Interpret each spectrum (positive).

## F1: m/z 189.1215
189.1208 <100>(precursor) 132.1008 <54>(C6H14NO2+ (loss of C2H3NO)) 143.1157 <46>(C7H15N2O+ (loss of CH2O2)) 86.0964 <25>(C5H12N+) 142.0326 <22> 84.0798 <15>(C5H10N+) 160.0423 <11> 118.0877 <10> 165.1142 <9> 116.9844 <8>
Assignment: Ion C8H17N2O3+, likely [M+H]+ of C8H16N2O3; structure open. Likely class: Carboxylic acids and derivatives. tR 86 s.
Candidates for C8H16N2O3 [M+H]+, with the chance of each: Gly-Leu, CC(C)CC(NC(=O)CN)C(=O)O: 26% | Gly-Ile, CCC(C)C(NC(=O)CN)C(=O)O: 8% | 3-methyl-2-(methylcarbamoylamino)pentanoic acid, CCC(C)C(NC(=O)NC)C(=O)O: 4% | not listed: 62%

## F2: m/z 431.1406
137.0444 <100> 136.0603 <13>(C4H10NO4+) 138.0470 <5> 152.0543 <2> 392.1749 <1> 268.0993 <1> 201.0668 <1> 169.0942 <1> 85.0303 <1>
Assignment: Ion C16H23N4O10+, likely [M+H]+ of C16H22N4O10; structure open. tR 90 s.

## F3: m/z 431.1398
137.0442 <100> 136.0599 <11>(C4H10NO4+) 138.0466 <6> 169.0957 <2> 201.0669 <2> 119.0354 <1>
Assignment: Ion C16H23N4O10+, likely [M+H]+ of C16H22N4O10; structure open. tR 91 s.

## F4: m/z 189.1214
189.1208 <100>(precursor) 132.1003 <75>(C6H14NO2+ (loss of C2H3NO)) 143.1164 <58>(C7H15N2O+ (loss of CH2O2)) 86.0958 <33>(C5H12N+) 87.0980 <5> 171.1102 <5>(C8H15N2O2+ (loss of H2O)) 164.0986 <3> 156.0778 <3> 142.0331 <3> 175.1157 <2>
Assignment: Ion C8H17N2O3+, likely [M+H]+ of C8H16N2O3; structure open. Likely class: Carboxylic acids and derivatives. tR 92 s.
Candidates for C8H16N2O3 [M+H]+, with the chance of each: Gly-Ile, CCC(C)C(NC(=O)CN)C(=O)O: 15% | Gly-Leu, CC(C)CC(NC(=O)CN)C(=O)O: 12% | not listed: 73%

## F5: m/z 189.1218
189.1201 <100>(precursor) 132.0999 <84>(C6H14NO2+ (loss of C2H3NO)) 143.1167 <57>(C7H15N2O+ (loss of CH2O2)) 86.0967 <47>(C5H12N+) 171.1101 <7>(C8H15N2O2+ (loss of H2O)) 120.0781 <5> 84.0815 <5>(C5H10N+) 142.0852 <4>(C7H12NO2+ (loss of CH5NO)) 142.0354 <4> 133.1037 <4>
Assignment: Ion C8H17N2O3+, likely [M+H]+ of C8H16N2O3; structure open. Likely class: Carboxylic acids and derivatives. tR 93 s.
Candidates for C8H16N2O3 [M+H]+, with the chance of each: Gly-Ile, CCC(C)C(NC(=O)CN)C(=O)O: 17% | not listed: 83%

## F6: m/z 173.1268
173.1263 <100>(precursor) 131.1166 <46>(C6H15N2O+ (loss of C2H2O)) 114.0907 <38>(C6H12NO+ (loss of C2H5NO)) 132.9575 <5> 114.0497 <4> 153.9736 <3> 162.0422 <3> 113.1038 <3> 129.1026 <3>(C6H13N2O+ (loss of C2H4O)) 95.0676 <2>
Assignment: Ion C8H17N2O2+, likely [M+H]+ of C8H16N2O2; structure open. Likely class: Carboxylic acids and derivatives. tR 94 s.
Candidates for C8H16N2O2 [M+H]+, with the chance of each: N-(4-acetamidobutyl)acetamide, CC(=O)NCCCCNC(C)=O: 14% | not listed: 86%

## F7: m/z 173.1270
173.1267 <100>(precursor) 131.1170 <57>(C6H15N2O+ (loss of C2H2O)) 114.0901 <38>(C6H12NO+ (loss of C2H5NO)) 115.0925 <8> 117.0764 <5> 155.9729 <5> 117.0529 <4> 113.1021 <4> 86.0944 <4>(C5H12N+ (loss of C3H5NO2)) 114.0684 <4>
Assignment: Ion C8H17N2O2+, likely [M+H]+ of C8H16N2O2; structure open. tR 95 s.

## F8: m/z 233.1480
233.1476 <100>(precursor) 132.0997 <20>(C6H14NO2+) 215.1371 <13>(C10H19N2O3+ (loss of H2O)) 187.1412 <9>(C9H19N2O2+ (loss of CH2O2)) 86.0970 <4>(C5H12N+) 137.0543 <2>(C3H9N2O4+ (loss of C7H12)) 84.0815 <2>(C5H10N+) 209.0432 <2> 186.0656 <2> 216.1347 <2>
Assignment: Ion C10H21N2O4+, likely [M+H]+ of C10H20N2O4; structure open. Likely class: Carboxylic acids and derivatives. tR 96 s.
Candidates for C10H20N2O4 [M+H]+, with the chance of each: Threonylleucine, CC(C)CC(NC(=O)C(N)C(C)O)C(=O)O: 15% | 2-[(3-amino-2-hydroxybutanoyl)amino]-4-methylpentanoic acid, CC(C)CC(NC(=O)C(O)C(C)N)C(=O)O: 10% | not listed: 75%

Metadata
Organism or sample type: Mus musculus
Instrument: maXis
Preparation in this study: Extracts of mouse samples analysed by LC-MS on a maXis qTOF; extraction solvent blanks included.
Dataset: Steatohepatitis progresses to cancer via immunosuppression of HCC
Tags: HCC, NAFLD, NASH
Accession: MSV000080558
